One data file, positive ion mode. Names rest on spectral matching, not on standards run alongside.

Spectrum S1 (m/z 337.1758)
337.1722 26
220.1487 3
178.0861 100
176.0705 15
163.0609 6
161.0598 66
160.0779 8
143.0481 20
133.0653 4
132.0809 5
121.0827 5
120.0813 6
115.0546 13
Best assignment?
Ion C17H25N2O5+, likely [M+H]+ of C17H24N2O5; structure open. (p = 0.99). RT = 4.3 min.
Peaks:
  m/z 178.0861 C10H12NO2+
  m/z 176.0705 C10H10NO2+
  m/z 163.0609 C6H11O5+
  m/z 161.0598 C10H9O2+
  m/z 132.0809 C9H10N+
  m/z 120.0813 C8H10N+
  m/z 115.0546 C9H7+
Possible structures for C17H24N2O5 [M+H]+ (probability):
  CCC(C)C(NC(=O)C1Cc2cc(O)c(O)cc2C(C)N1)C(=O)O (in silico) (0.07)
  CC(C)CC(NC(=O)C1Cc2cc(O)c(O)cc2C(C)N1)C(=O)O (in silico) (0.03)
  none of these (0.90)

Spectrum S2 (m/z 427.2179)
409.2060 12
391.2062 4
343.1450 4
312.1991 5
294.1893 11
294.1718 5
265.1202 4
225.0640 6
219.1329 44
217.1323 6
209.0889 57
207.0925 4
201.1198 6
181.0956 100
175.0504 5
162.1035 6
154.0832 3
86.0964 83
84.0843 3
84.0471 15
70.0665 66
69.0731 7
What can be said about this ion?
Ion C19H31N4O7+, likely [M+H]+ of C19H30N4O7; structure open. Likely class: Polypeptides. (p = 0.97). RT = 4.3 min.
Peaks:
  m/z 294.1718 C16H24NO4+
  m/z 209.0889 C5H13N4O5+
  m/z 207.0925 C14H11N2+
  m/z 175.0504 C9H7N2O2+
  m/z 162.1035 C9H12N3+
  m/z 86.0964 C5H12N+

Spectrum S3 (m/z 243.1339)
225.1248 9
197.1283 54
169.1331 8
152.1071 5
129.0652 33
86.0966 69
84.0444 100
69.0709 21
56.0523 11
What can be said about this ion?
Composition C11H19N2O4+; not identified further. (p = 1.00). RT = 4.3 min.
Peaks:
  m/z 225.1248 C11H17N2O3+ loss of H2O
  m/z 197.1283 C10H17N2O2+ loss of CH2O2
  m/z 169.1331 C9H17N2O+ loss of C2H2O3
  m/z 152.1071 C9H14NO+ loss of C2H5NO3
  m/z 129.0652 C5H9N2O2+
  m/z 86.0966 C5H12N+
  m/z 84.0444 C4H6NO+
  m/z 69.0709 C5H9+

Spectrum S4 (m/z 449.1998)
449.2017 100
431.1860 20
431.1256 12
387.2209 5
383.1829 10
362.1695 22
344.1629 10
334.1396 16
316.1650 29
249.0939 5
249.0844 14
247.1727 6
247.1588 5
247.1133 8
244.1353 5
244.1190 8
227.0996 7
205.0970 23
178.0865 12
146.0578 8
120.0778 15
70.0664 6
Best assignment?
Ion C19H30N4NaO7+, likely [M+Na]+ of C19H30N4O7; structure open. Likely class: Polypeptides. Another ion of the same compound would help confirm this. (p = 0.92). RT = 4.3 min.
Peaks:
  m/z 449.2017 C19H30N4NaO7+ (precursor)
  m/z 383.1829 C18H27N2O7+ loss of CH3N2Na
  m/z 344.1629 C18H22N3O4+
  m/z 247.1588 C15H21NO2+•
  m/z 244.1353 C15H18NO2+
  m/z 244.1190 C11H18NO5+
  m/z 205.0970 C11H13N2O2+
  m/z 178.0865 C10H12NO2+
  m/z 146.0578 C7H9NNaO+
  m/z 70.0664 C4H8N+

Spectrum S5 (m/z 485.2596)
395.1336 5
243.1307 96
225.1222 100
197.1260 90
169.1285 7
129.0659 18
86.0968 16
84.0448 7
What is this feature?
Composition C22H37N4O8+; not identified further. (p = 0.95). RT = 4.4 min.
Peaks:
  m/z 243.1307 C6H19N4O6+
  m/z 197.1260 C5H17N4O4+
  m/z 129.0659 C5H9N2O2+
  m/z 86.0968 C5H12N+
  m/z 84.0448 C4H6NO+

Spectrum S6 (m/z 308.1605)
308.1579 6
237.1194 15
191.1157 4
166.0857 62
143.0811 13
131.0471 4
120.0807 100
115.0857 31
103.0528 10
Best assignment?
Ion C15H22N3O4+, likely [M+H]+ of C15H21N3O4; structure open. (p = 0.96). RT = 4.4 min.
Peaks:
  m/z 308.1579 C15H22N3O4+ (precursor)
  m/z 166.0857 C9H12NO2+
  m/z 143.0811 C6H11N2O2+
  m/z 120.0807 C8H10N+

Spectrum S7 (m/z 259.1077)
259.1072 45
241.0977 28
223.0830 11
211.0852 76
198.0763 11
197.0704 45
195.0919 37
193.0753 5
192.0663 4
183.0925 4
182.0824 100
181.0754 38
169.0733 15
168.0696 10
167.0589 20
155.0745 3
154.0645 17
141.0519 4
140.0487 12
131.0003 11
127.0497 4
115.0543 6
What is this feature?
Ion C14H15N2O3+, likely [M+H]+ of C14H14N2O3; structure open. (p = 0.99). RT = 4.4 min.
Peaks:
  m/z 259.1072 C14H15N2O3+ (precursor)
  m/z 241.0977 C14H13N2O2+ loss of H2O
  m/z 197.0704 C12H9N2O+ loss of C2H6O2
  m/z 195.0919 C13H11N2+ loss of CH2O2 + H2O
  m/z 193.0753 C13H9N2+ loss of CH6O3
  m/z 182.0824 C9H12NO3+ loss of C5H3N
  m/z 181.0754 C12H9N2+ loss of C2H6O3
  m/z 169.0733 C8H11NO3+•
  m/z 168.0696 C11H8N2+•
  m/z 167.0589 C8H9NO3+•
  m/z 154.0645 C11H8N+
  m/z 140.0487 C10H6N+
  m/z 127.0497 C5H7N2O2+
  m/z 115.0543 C9H7+
Possible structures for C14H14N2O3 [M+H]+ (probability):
  OCC(O)C(O)c1nccc2c1[nH]c1ccccc12 (in silico) (0.16)
  OC(O)C(O)Cc1nccc2c1[nH]c1ccccc12 (in silico) (0.03)
  none of these (0.81)

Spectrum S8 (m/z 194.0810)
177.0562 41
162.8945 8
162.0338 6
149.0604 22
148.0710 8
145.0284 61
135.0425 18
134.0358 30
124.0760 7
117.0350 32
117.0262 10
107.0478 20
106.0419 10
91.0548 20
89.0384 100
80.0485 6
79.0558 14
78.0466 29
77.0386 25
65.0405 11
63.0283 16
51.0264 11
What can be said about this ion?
Tentative: Ferulamide (C10H11NO3, [M+H]+), COc1cc(C=CC(N)=O)ccc1O, or a close isomer. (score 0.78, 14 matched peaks). RT = 4.4 min.
Peaks:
  m/z 177.0562 C10H9O3+ loss of NH3
  m/z 149.0604 C9H9O2+ loss of CH3NO
  m/z 145.0284 C9H5O2+ loss of CH7NO
  m/z 134.0358 C8H6O2+•
  m/z 91.0548 C7H7+
  m/z 89.0384 C7H5+
  m/z 78.0466 C6H6+•
  m/z 77.0386 C6H5+

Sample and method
Source given for the study: vinegar
Mass spectrometer: Agilent 5977B,  TripleTOF5600
Material: commercial vinegar
Title: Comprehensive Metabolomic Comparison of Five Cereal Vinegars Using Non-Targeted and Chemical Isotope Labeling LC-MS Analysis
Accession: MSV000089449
